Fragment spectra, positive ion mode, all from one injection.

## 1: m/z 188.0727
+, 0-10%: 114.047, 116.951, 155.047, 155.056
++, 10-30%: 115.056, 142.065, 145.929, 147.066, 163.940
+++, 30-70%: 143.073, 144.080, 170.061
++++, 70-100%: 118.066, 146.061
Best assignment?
Ion formula C11H10NO2+; adduct and structure open. (p = 0.99). RT = 1.2 min.
Annotated peaks: 170.061 C11H8NO+; 146.061 C9H8NO+; 144.080 C10H10N+; 142.065 C10H8N+; 118.066 C8H8N+; 115.056 C9H7+

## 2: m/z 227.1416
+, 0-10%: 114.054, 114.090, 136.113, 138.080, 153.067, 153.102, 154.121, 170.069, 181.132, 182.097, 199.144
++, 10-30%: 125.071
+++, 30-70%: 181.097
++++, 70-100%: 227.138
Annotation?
Likely formula C11H18N2O3 ([M+H]+, ion C11H19N2O3+). (p = 0.91). RT = 2.4 min.
Annotated peaks: 227.138 precursor; 199.144 C10H19N2O2+; 181.132 C10H17N2O+; 181.097 C9H13N2O2+; 154.121 C9H16NO+; 153.102 C8H13N2O+; 153.067 C7H9N2O2+; 136.113 C9H14N+; 125.071 C6H9N2O+; 114.090 C6H12NO+; 114.054 C5H8NO2+

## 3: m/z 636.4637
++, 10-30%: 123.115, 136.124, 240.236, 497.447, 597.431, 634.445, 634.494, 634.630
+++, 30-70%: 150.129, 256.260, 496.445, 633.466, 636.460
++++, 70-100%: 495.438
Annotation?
Fragments are those of a phosphatidylethanolamine. Mass fits PE 28:0, C33H66NO8P, as [M+H]+. RT = 13.8 min.
Annotated peaks: 636.460 precursor; 495.438 C31H59O4+; 256.260 C16H34NO+; 150.129 C10H16N+; 123.115 C9H15+

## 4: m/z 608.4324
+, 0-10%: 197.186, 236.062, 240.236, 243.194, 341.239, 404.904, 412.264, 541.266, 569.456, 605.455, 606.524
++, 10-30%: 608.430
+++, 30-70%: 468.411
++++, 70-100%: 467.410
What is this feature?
Lipid: PE 26:0 (C31H62NO8P, [M+H]+). RT = 12.9 min.
Annotated peaks: 608.430 precursor; 467.410 C29H55O4+; 243.194 C14H27O3+

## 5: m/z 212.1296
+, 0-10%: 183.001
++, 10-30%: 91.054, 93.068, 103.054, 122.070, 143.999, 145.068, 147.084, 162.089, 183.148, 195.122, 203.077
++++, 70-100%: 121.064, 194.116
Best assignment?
Ion formula C11H18NO3+; adduct and structure open. (p = 0.94). RT = 0.7 min.
Annotated peaks: 194.116 C11H16NO2+; 121.064 C8H9O+; 103.054 C8H7+; 93.068 C7H9+; 91.054 C7H7+

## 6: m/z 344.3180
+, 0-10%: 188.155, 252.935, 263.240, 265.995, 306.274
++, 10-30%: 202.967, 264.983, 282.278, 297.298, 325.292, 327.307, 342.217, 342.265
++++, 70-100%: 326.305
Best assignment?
Ion formula C20H42NO3+; adduct and structure open. (p = 0.97). RT = 8.7 min.
Annotated peaks: 326.305 C20H40NO2+; 282.278 C18H36NO+; 263.240 C18H31O+

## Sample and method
Organism: Veillonella oral taxon 158
MS platform: maXis
Preparation in this study: Biofilm ethyl acetate extraction, then acetonitrile/methanol; UHPLC Kinetex C18 with maXis qTOF, positive ESI, m/z 100-2000, data-dependent MS/MS.
Material: biofilm extract
Study: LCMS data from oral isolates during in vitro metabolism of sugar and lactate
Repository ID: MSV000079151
